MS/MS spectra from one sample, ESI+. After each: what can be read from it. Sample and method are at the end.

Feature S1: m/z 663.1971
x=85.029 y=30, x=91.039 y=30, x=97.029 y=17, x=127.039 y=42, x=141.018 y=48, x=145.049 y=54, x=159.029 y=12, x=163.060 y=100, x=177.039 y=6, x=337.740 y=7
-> Ion formula C24H39O21+; adduct and structure open. Class: Organooxygen compounds. RT 349 s.
Fragment ions: m/z 85.029 C4H5O2+ | m/z 91.039 C3H7O3+ | m/z 97.029 C5H5O2+ | m/z 127.039 C6H7O3+ | m/z 141.018 C6H5O4+ | m/z 145.049 C6H9O4+ | m/z 159.029 C6H7O5+ | m/z 163.060 C6H11O5+ | m/z 177.039 C6H9O6+

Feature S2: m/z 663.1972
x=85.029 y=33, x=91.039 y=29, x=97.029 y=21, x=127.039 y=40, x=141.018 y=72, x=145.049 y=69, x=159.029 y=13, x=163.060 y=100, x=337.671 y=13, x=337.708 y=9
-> Ion formula C24H39O21+; adduct and structure open. Class: Organooxygen compounds. RT 362 s.
Fragment ions: m/z 85.029 C4H5O2+ | m/z 91.039 C3H7O3+ | m/z 97.029 C5H5O2+ | m/z 127.039 C6H7O3+ | m/z 141.018 C6H5O4+ | m/z 145.049 C6H9O4+ | m/z 159.029 C6H7O5+ | m/z 163.060 C6H11O5+

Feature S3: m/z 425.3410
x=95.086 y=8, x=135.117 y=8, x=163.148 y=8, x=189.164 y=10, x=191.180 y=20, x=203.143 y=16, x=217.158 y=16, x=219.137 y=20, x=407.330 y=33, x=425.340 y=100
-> Ion formula C29H45O2+; adduct and structure open. May be an in-source fragment. RT 363 s.
Fragment ions: m/z 95.086 C7H11+ | m/z 135.117 C10H15+ | m/z 163.148 C12H19+ | m/z 189.164 C14H21+ | m/z 191.180 C14H23+ | m/z 203.143 C14H19O+ | m/z 217.158 C15H21O+ | m/z 407.330 C29H43O+ (loss of H2O) | m/z 425.340 precursor

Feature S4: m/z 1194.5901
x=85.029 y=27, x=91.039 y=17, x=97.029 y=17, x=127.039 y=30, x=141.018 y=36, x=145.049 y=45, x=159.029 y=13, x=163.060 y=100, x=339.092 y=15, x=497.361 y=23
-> Ion C56H92NO26+, likely [M+NH4]+ of C56H88O26; structure open. RT 348 s.
Fragment ions: m/z 85.029 C4H5O2+ | m/z 91.039 C3H7O3+ | m/z 97.029 C5H5O2+ | m/z 127.039 C6H7O3+ | m/z 141.018 C6H5O4+ | m/z 145.049 C6H9O4+ | m/z 159.029 C6H7O5+ | m/z 163.060 C6H11O5+ | m/z 339.092 C12H19O11+

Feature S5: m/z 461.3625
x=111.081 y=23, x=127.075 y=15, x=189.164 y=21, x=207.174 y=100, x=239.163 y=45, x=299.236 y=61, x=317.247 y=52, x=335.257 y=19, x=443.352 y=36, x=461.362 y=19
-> Tentative composition C29H49O4+. RT 351 s.
Fragment ions: m/z 111.081 C7H11O+ | m/z 127.075 C7H11O2+ | m/z 189.164 C14H21+ | m/z 207.174 C14H23O+ | m/z 239.163 C14H23O3+ | m/z 299.236 C21H31O+ | m/z 317.247 C21H33O2+ | m/z 443.352 C29H47O3+ (loss of H2O) | m/z 461.362 precursor

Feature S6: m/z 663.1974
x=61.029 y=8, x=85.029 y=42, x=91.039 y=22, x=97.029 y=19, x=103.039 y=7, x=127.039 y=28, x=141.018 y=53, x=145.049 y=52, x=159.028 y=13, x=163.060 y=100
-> Ion formula C24H39O21+; adduct and structure open. Class: Organooxygen compounds. RT 363 s.
Fragment ions: m/z 61.029 C2H5O2+ | m/z 85.029 C4H5O2+ | m/z 91.039 C3H7O3+ | m/z 97.029 C5H5O2+ | m/z 103.039 C4H7O3+ | m/z 127.039 C6H7O3+ | m/z 141.018 C6H5O4+ | m/z 145.049 C6H9O4+ | m/z 159.028 C6H7O5+ | m/z 163.060 C6H11O5+

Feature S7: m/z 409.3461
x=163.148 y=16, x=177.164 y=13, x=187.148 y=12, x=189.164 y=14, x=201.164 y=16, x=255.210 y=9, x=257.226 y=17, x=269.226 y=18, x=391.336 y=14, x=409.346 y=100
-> Ion formula C29H45O+; adduct and structure open. RT 359 s.
Fragment ions: m/z 163.148 C12H19+ | m/z 177.164 C13H21+ | m/z 187.148 C14H19+ | m/z 189.164 C14H21+ | m/z 201.164 C15H21+ | m/z 255.210 C19H27+ | m/z 257.226 C19H29+ | m/z 269.226 C20H29+ | m/z 391.336 C29H43+ (loss of H2O) | m/z 409.346 precursor

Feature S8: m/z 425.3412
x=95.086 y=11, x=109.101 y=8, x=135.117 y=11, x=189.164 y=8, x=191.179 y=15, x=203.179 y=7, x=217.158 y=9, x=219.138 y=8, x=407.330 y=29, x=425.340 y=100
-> Ion formula C29H45O2+; adduct and structure open. May be an in-source fragment. RT 356 s.
Fragment ions: m/z 95.086 C7H11+ | m/z 109.101 C8H13+ | m/z 135.117 C10H15+ | m/z 189.164 C14H21+ | m/z 191.179 C14H23+ | m/z 203.179 C15H23+ | m/z 217.158 C15H21O+ | m/z 219.138 C14H19O2+ | m/z 407.330 C29H43O+ (loss of H2O) | m/z 425.340 precursor

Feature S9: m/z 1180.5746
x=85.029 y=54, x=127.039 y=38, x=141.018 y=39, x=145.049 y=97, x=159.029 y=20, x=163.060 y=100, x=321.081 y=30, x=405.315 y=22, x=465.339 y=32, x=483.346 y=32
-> Ion formula C55H90NO26+; adduct and structure open. Class: Organooxygen compounds. RT 350 s.
Fragment ions: m/z 85.029 C4H5O2+ | m/z 127.039 C6H7O3+ | m/z 141.018 C6H5O4+ | m/z 145.049 C6H9O4+ | m/z 159.029 C6H7O5+ | m/z 163.060 C6H11O5+ | m/z 321.081 C12H17O10+ | m/z 405.315 C29H41O+ | m/z 465.339 C34H43N+• | m/z 483.346 C31H47O4+

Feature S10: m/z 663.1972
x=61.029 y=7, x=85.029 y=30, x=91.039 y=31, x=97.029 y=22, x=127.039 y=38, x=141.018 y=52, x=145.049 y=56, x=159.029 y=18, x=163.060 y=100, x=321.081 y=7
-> Ion formula C24H39O21+; adduct and structure open. Class: Organooxygen compounds. RT 364 s.
Fragment ions: m/z 61.029 C2H5O2+ | m/z 85.029 C4H5O2+ | m/z 91.039 C3H7O3+ | m/z 97.029 C5H5O2+ | m/z 127.039 C6H7O3+ | m/z 141.018 C6H5O4+ | m/z 145.049 C6H9O4+ | m/z 159.029 C6H7O5+ | m/z 163.060 C6H11O5+ | m/z 321.081 C12H17O10+

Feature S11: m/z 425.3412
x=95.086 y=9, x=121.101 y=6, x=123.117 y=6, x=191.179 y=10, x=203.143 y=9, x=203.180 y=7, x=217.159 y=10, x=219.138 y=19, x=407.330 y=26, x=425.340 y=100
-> Ion formula C29H45O2+; adduct and structure open. RT 357 s.
Fragment ions: m/z 95.086 C7H11+ | m/z 121.101 C9H13+ | m/z 123.117 C9H15+ | m/z 191.179 C14H23+ | m/z 203.143 C14H19O+ | m/z 203.180 C15H23+ | m/z 217.159 C15H21O+ | m/z 219.138 C14H19O2+ | m/z 407.330 C29H43O+ (loss of H2O) | m/z 425.340 precursor

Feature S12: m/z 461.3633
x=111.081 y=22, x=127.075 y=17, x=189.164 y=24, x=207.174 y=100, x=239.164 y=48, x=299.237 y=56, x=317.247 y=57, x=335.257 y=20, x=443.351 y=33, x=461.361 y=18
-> Tentative composition C29H49O4+. RT 350 s.
Fragment ions: m/z 111.081 C7H11O+ | m/z 127.075 C7H11O2+ | m/z 189.164 C14H21+ | m/z 207.174 C14H23O+ | m/z 239.164 C14H23O3+ | m/z 299.237 C21H31O+ | m/z 317.247 C21H33O2+ | m/z 335.257 C21H35O3+ | m/z 443.351 C29H47O3+ (loss of H2O) | m/z 461.361 precursor

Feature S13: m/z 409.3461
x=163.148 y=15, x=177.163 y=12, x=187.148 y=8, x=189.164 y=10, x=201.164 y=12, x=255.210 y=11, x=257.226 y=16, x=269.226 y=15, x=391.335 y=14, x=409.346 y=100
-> Ion formula C29H45O+; adduct and structure open. RT 362 s.
Fragment ions: m/z 163.148 C12H19+ | m/z 177.163 C13H21+ | m/z 187.148 C14H19+ | m/z 189.164 C14H21+ | m/z 201.164 C15H21+ | m/z 255.210 C19H27+ | m/z 257.226 C19H29+ | m/z 269.226 C20H29+ | m/z 391.335 C29H43+ (loss of H2O) | m/z 409.346 precursor

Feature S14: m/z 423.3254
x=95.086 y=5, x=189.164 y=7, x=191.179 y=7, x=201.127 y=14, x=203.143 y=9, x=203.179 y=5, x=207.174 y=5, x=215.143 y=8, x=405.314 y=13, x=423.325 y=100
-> Ion formula C29H43O2+; adduct and structure open. RT 368 s.
Fragment ions: m/z 95.086 C7H11+ | m/z 189.164 C14H21+ | m/z 191.179 C14H23+ | m/z 201.127 C14H17O+ | m/z 203.143 C14H19O+ | m/z 203.179 C15H23+ | m/z 207.174 C14H23O+ | m/z 215.143 C15H19O+ | m/z 405.314 C29H41O+ (loss of H2O) | m/z 423.325 precursor

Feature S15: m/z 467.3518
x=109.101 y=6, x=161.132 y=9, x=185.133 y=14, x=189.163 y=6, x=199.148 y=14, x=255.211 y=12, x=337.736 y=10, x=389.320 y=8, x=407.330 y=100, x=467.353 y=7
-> Ion formula C31H47O3+; adduct and structure open. RT 353 s.
Fragment ions: m/z 109.101 C8H13+ | m/z 161.132 C12H17+ | m/z 185.133 C14H17+ | m/z 189.163 C14H21+ | m/z 199.148 C15H19+ | m/z 255.211 C19H27+ | m/z 389.320 C29H41+ (loss of C2H6O3) | m/z 407.330 C29H43O+ (loss of C2H4O2) | m/z 467.353 precursor

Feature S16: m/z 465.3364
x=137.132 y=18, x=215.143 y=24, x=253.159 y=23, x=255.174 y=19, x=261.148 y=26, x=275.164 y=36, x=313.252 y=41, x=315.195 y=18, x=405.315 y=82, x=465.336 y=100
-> Ion formula C31H45O3+; adduct and structure open. Class: Prenol lipids. RT 347 s.
Fragment ions: m/z 137.132 C10H17+ | m/z 215.143 C15H19O+ | m/z 253.159 C18H21O+ | m/z 255.174 C18H23O+ | m/z 261.148 C16H21O3+ | m/z 275.164 C17H23O3+ | m/z 313.252 C22H33O+ | m/z 315.195 C20H27O3+ | m/z 405.315 C29H41O+ (loss of C2H4O2) | m/z 465.336 precursor

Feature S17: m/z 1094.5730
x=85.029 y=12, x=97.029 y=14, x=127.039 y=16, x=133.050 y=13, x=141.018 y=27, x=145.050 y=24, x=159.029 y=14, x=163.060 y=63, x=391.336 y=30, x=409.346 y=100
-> Ion C52H88NO23+, likely [M+NH4]+ of C52H84O23; structure open. Class: Prenol lipids. RT 367 s.
Fragment ions: m/z 85.029 C4H5O2+ | m/z 97.029 C5H5O2+ | m/z 127.039 C6H7O3+ | m/z 133.050 C5H9O4+ | m/z 141.018 C6H5O4+ | m/z 145.050 C6H9O4+ | m/z 159.029 C6H7O5+ | m/z 163.060 C6H11O5+ | m/z 391.336 C29H43+ | m/z 409.346 C29H45O+

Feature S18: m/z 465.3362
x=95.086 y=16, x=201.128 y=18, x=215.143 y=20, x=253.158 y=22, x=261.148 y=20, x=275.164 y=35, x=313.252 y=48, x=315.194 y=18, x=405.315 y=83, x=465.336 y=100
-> Ion formula C31H45O3+; adduct and structure open. Class: Prenol lipids. RT 348 s.
Fragment ions: m/z 95.086 C7H11+ | m/z 201.128 C14H17O+ | m/z 215.143 C15H19O+ | m/z 253.158 C18H21O+ | m/z 261.148 C16H21O3+ | m/z 275.164 C17H23O3+ | m/z 313.252 C22H33O+ | m/z 405.315 C29H41O+ (loss of C2H4O2) | m/z 465.336 precursor

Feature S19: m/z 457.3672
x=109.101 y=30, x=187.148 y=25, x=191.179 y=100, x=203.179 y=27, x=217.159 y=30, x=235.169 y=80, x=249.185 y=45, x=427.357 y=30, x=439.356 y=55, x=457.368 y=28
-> Level 3: related to the [M+H]+ ion of Ursolic acid 3-acetate, CC(=O)OC1CCC2(C)C(CCC3(C)C2CC=C2C4C(C)C(C)CCC4(C(=O)O)CCC23C)C1(C)C, with -C2H2O (-42.0106 Da). That gives C30H48O3 ([M+H]+). The link is tentative. RT 368 s.
Fragment ions: m/z 109.101 C8H13+ | m/z 191.179 C14H23+ | m/z 203.179 C15H23+ | m/z 235.169 C15H23O2+ | m/z 249.185 C16H25O2+ | m/z 439.356 C30H47O2+ (loss of H2O) | m/z 457.368 precursor

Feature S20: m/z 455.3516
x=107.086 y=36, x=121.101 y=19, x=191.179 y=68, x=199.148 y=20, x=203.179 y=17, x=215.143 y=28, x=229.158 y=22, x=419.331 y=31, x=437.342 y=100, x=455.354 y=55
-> Ion formula C30H47O3+; adduct and structure open. Class: Prenol lipids. May be an in-source fragment. RT 355 s.
Fragment ions: m/z 107.086 C8H11+ | m/z 121.101 C9H13+ | m/z 191.179 C14H23+ | m/z 199.148 C15H19+ | m/z 203.179 C15H23+ | m/z 215.143 C15H19O+ | m/z 229.158 C16H21O+ | m/z 419.331 C30H43O+ (loss of 2 H2O) | m/z 437.342 C30H45O2+ (loss of H2O) | m/z 455.354 precursor

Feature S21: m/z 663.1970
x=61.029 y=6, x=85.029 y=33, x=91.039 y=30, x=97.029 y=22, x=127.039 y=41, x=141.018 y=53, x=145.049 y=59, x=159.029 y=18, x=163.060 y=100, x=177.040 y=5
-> Ion formula C24H39O21+; adduct and structure open. Class: Organooxygen compounds. RT 360 s.
Fragment ions: m/z 61.029 C2H5O2+ | m/z 85.029 C4H5O2+ | m/z 91.039 C3H7O3+ | m/z 97.029 C5H5O2+ | m/z 127.039 C6H7O3+ | m/z 141.018 C6H5O4+ | m/z 145.049 C6H9O4+ | m/z 159.029 C6H7O5+ | m/z 163.060 C6H11O5+ | m/z 177.040 C6H9O6+

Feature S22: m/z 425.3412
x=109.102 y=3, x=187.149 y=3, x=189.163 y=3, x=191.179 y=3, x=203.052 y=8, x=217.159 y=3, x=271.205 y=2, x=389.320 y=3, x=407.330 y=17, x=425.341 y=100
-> Ion formula C29H45O2+; adduct and structure open. May be an in-source fragment. RT 352 s.
Fragment ions: m/z 109.102 C8H13+ | m/z 187.149 C14H19+ | m/z 189.163 C14H21+ | m/z 191.179 C14H23+ | m/z 217.159 C15H21O+ | m/z 271.205 C19H27O+ | m/z 389.320 C29H41+ (loss of 2 H2O) | m/z 407.330 C29H43O+ (loss of H2O) | m/z 425.341 precursor

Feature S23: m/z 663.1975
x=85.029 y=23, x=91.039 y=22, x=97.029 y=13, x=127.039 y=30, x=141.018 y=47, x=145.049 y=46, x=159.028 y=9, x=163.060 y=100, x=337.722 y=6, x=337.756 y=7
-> Ion formula C24H39O21+; adduct and structure open. Class: Organooxygen compounds. RT 358 s.
Fragment ions: m/z 85.029 C4H5O2+ | m/z 91.039 C3H7O3+ | m/z 97.029 C5H5O2+ | m/z 127.039 C6H7O3+ | m/z 141.018 C6H5O4+ | m/z 145.049 C6H9O4+ | m/z 159.028 C6H7O5+ | m/z 163.060 C6H11O5+

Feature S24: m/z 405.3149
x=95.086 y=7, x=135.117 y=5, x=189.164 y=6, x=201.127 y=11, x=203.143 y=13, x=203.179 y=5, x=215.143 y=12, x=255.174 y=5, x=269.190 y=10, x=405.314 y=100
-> Tentative composition C29H41O+. RT 368 s.
Fragment ions: m/z 95.086 C7H11+ | m/z 135.117 C10H15+ | m/z 189.164 C14H21+ | m/z 201.127 C14H17O+ | m/z 203.143 C14H19O+ | m/z 203.179 C15H23+ | m/z 215.143 C15H19O+ | m/z 255.174 C18H23O+ | m/z 269.190 C19H25O+ | m/z 405.314 precursor

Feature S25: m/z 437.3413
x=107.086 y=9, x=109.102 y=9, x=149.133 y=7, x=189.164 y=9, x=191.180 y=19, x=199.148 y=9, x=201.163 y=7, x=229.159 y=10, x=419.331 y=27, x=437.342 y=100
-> Ion formula C30H45O2+; adduct and structure open. Class: Prenol lipids. May be an in-source fragment. RT 357 s.
Fragment ions: m/z 107.086 C8H11+ | m/z 109.102 C8H13+ | m/z 149.133 C11H17+ | m/z 189.164 C14H21+ | m/z 191.180 C14H23+ | m/z 199.148 C15H19+ | m/z 201.163 C15H21+ | m/z 229.159 C16H21O+ | m/z 419.331 C30H43O+ (loss of H2O) | m/z 437.342 precursor

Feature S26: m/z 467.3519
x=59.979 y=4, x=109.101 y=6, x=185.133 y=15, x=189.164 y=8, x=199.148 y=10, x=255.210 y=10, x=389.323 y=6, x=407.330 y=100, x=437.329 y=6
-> Ion formula C31H47O3+; adduct and structure open. RT 354 s.
Fragment ions: m/z 109.101 C8H13+ | m/z 185.133 C14H17+ | m/z 189.164 C14H21+ | m/z 199.148 C15H19+ | m/z 255.210 C19H27+ | m/z 407.330 C29H43O+ (loss of C2H4O2)

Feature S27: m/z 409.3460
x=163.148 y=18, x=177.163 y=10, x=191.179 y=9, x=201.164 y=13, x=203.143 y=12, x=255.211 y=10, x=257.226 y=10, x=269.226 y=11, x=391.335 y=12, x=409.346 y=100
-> Ion formula C29H45O+; adduct and structure open. RT 368 s.
Fragment ions: m/z 163.148 C12H19+ | m/z 177.163 C13H21+ | m/z 191.179 C14H23+ | m/z 201.164 C15H21+ | m/z 203.143 C14H19O+ | m/z 255.211 C19H27+ | m/z 257.226 C19H29+ | m/z 269.226 C20H29+ | m/z 391.335 C29H43+ (loss of H2O) | m/z 409.346 precursor

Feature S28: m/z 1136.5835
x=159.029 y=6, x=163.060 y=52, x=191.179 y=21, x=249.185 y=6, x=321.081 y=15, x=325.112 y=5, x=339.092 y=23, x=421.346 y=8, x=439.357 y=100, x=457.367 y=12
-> Ion C54H90NO24+, likely [M+NH4]+ of C54H86O24; structure open. RT 367 s.
Possible structures for C54H86O24 [M+NH4]+ (probability): CC1(C)CCC2(CO)C(=O)CC3(C)C(=CCC4C5(C)CCC(OC6OC(C(=O)O)C(O)C(OC7OC(CO)C(O)C(O)C7OC7OC(CO)C(O)C(O)C7O)C6OC6OC(CO)C(O)C(O)C6O)C(C)(C)C5CCC43C)C2C1, p=7% | Calendulaglycoside A, CC1(C)CCC2(C(=O)OC3OC(CO)C(O)C(O)C3O)CCC3(C)C(=CCC4C5(C)CCC(OC6OC(C(=O)O)C(O)C(OC7OC(CO)C(O)C(O)C7O)C6OC6OC(CO)C(O)C(O)C6O)C(C)(C)C5CCC43C)C2C1, p=6% | Sandrosaponin IX, CC1(C)CCC2(C(=O)OC3OC(CO)C(O)C(O)C3O)CCC3(C)C(=CCC4C5(C)CCC(OC6OC(C(=O)O)C(O)C(O)C6OC6OC(CO)C(O)C(O)C6OC6OC(CO)C(O)C(O)C6O)C(C)(C)C5CCC43C)C2C1, p=5% | CC1(C)CCC2(C(=O)OC3OC(CO)C(O)C(O)C3O)CCC3(C)C(=CCC4C5(C)CCC(OC6OC(C(=O)O)C(O)C(O)C6OC6OC(CO)C(OC7OC(CO)C(O)C(O)C7O)C(O)C6O)C(C)(C)C5CCC43C)C2C1, p=4% | something else, p=78%
Fragment ions: m/z 159.029 C6H7O5+ | m/z 163.060 C6H11O5+ | m/z 191.179 C14H23+ | m/z 249.185 C16H25O2+ | m/z 321.081 C12H17O10+ | m/z 325.112 C12H21O10+ | m/z 339.092 C12H19O11+ | m/z 421.346 C30H45O+ | m/z 439.357 C30H47O2+ | m/z 457.367 C30H49O3+

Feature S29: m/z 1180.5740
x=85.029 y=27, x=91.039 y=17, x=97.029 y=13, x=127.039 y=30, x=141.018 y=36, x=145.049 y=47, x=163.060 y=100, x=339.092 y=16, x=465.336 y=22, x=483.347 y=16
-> Ion C55H90NO26+, likely [M+NH4]+ of C55H86O26; structure open. Class: Organooxygen compounds. RT 348 s.
Fragment ions: m/z 85.029 C4H5O2+ | m/z 91.039 C3H7O3+ | m/z 97.029 C5H5O2+ | m/z 127.039 C6H7O3+ | m/z 141.018 C6H5O4+ | m/z 145.049 C6H9O4+ | m/z 163.060 C6H11O5+ | m/z 339.092 C12H19O11+ | m/z 465.336 C31H45O3+ | m/z 483.347 C31H47O4+

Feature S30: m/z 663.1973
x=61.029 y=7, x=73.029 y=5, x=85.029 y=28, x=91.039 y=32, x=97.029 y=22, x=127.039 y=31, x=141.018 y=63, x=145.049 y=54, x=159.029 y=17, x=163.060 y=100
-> Ion formula C24H39O21+; adduct and structure open. Class: Organooxygen compounds. RT 359 s.
Fragment ions: m/z 61.029 C2H5O2+ | m/z 73.029 C3H5O2+ | m/z 85.029 C4H5O2+ | m/z 91.039 C3H7O3+ | m/z 97.029 C5H5O2+ | m/z 127.039 C6H7O3+ | m/z 141.018 C6H5O4+ | m/z 145.049 C6H9O4+ | m/z 159.029 C6H7O5+ | m/z 163.060 C6H11O5+

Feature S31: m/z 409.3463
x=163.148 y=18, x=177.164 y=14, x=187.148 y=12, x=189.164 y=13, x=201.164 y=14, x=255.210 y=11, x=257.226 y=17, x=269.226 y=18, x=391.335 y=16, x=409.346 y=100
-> Ion formula C29H45O+; adduct and structure open. RT 360 s.
Fragment ions: m/z 163.148 C12H19+ | m/z 177.164 C13H21+ | m/z 187.148 C14H19+ | m/z 189.164 C14H21+ | m/z 201.164 C15H21+ | m/z 255.210 C19H27+ | m/z 257.226 C19H29+ | m/z 269.226 C20H29+ | m/z 391.335 C29H43+ (loss of H2O) | m/z 409.346 precursor

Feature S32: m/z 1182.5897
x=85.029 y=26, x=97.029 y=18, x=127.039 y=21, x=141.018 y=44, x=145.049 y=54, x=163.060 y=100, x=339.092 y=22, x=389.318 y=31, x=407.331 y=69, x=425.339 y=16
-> Ion C55H92NO26+, likely [M+NH4]+ of C55H88O26; structure open. RT 353 s.
Fragment ions: m/z 85.029 C4H5O2+ | m/z 97.029 C5H5O2+ | m/z 127.039 C6H7O3+ | m/z 141.018 C6H5O4+ | m/z 145.049 C6H9O4+ | m/z 163.060 C6H11O5+ | m/z 339.092 C12H19O11+ | m/z 407.331 C29H43O+

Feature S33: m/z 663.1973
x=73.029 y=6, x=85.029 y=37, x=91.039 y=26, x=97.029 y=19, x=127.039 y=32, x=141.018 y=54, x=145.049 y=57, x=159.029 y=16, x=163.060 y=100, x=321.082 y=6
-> Ion formula C24H39O21+; adduct and structure open. Class: Organooxygen compounds. RT 365 s.
Fragment ions: m/z 73.029 C3H5O2+ | m/z 85.029 C4H5O2+ | m/z 91.039 C3H7O3+ | m/z 97.029 C5H5O2+ | m/z 127.039 C6H7O3+ | m/z 141.018 C6H5O4+ | m/z 145.049 C6H9O4+ | m/z 159.029 C6H7O5+ | m/z 163.060 C6H11O5+ | m/z 321.082 C12H17O10+

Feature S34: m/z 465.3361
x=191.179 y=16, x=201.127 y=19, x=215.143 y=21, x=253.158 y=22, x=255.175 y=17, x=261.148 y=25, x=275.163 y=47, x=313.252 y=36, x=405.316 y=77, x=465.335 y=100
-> Ion formula C31H45O3+; adduct and structure open. Class: Prenol lipids. RT 349 s.
Fragment ions: m/z 191.179 C14H23+ | m/z 201.127 C14H17O+ | m/z 215.143 C15H19O+ | m/z 253.158 C18H21O+ | m/z 255.175 C18H23O+ | m/z 261.148 C16H21O3+ | m/z 313.252 C22H33O+ | m/z 405.316 C29H41O+ (loss of C2H4O2) | m/z 465.335 precursor

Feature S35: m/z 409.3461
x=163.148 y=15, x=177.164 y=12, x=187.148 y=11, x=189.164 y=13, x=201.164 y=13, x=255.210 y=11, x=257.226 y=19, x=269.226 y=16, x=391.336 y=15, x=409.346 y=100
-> Ion formula C29H45O+; adduct and structure open. RT 361 s.
Fragment ions: m/z 163.148 C12H19+ | m/z 177.164 C13H21+ | m/z 187.148 C14H19+ | m/z 189.164 C14H21+ | m/z 201.164 C15H21+ | m/z 255.210 C19H27+ | m/z 257.226 C19H29+ | m/z 269.226 C20H29+ | m/z 391.336 C29H43+ (loss of H2O) | m/z 409.346 precursor

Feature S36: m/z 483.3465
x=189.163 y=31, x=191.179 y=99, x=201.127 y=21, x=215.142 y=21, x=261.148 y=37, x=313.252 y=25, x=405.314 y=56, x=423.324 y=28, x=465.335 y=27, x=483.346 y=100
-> Ion formula C31H47O4+; adduct and structure open. RT 349 s.
Fragment ions: m/z 189.163 C14H21+ | m/z 191.179 C14H23+ | m/z 201.127 C14H17O+ | m/z 261.148 C16H21O3+ | m/z 313.252 C22H33O+ | m/z 405.314 C29H41O+ (loss of C2H6O3) | m/z 465.335 C31H45O3+ (loss of H2O) | m/z 483.346 precursor

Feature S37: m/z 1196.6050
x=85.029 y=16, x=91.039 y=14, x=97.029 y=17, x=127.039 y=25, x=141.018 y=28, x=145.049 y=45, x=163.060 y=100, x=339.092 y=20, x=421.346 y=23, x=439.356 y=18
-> Ion C56H94NO26+, likely [M+NH4]+ of C56H90O26; structure open. Class: Prenol lipids. RT 359 s.
Fragment ions: m/z 85.029 C4H5O2+ | m/z 91.039 C3H7O3+ | m/z 97.029 C5H5O2+ | m/z 127.039 C6H7O3+ | m/z 141.018 C6H5O4+ | m/z 145.049 C6H9O4+ | m/z 163.060 C6H11O5+ | m/z 339.092 C12H19O11+ | m/z 421.346 C30H45O+ | m/z 439.356 C30H47O2+

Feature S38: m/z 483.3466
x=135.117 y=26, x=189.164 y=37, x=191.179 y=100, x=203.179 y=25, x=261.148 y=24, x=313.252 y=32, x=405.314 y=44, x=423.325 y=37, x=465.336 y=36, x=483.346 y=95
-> Ion formula C31H47O4+; adduct and structure open. RT 348 s.
Fragment ions: m/z 135.117 C10H15+ | m/z 189.164 C14H21+ | m/z 191.179 C14H23+ | m/z 203.179 C15H23+ | m/z 261.148 C16H21O3+ | m/z 313.252 C22H33O+ | m/z 405.314 C29H41O+ (loss of C2H6O3) | m/z 423.325 C29H43O2+ (loss of C2H4O2) | m/z 465.336 C31H45O3+ (loss of H2O) | m/z 483.346 precursor

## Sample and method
Species: Camellia japonica
Acquired on: Orbitrap Fusion
Setting: botanical garden, adult live plants
Material: flower
Title: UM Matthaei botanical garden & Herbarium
Keywords: Plant peptides
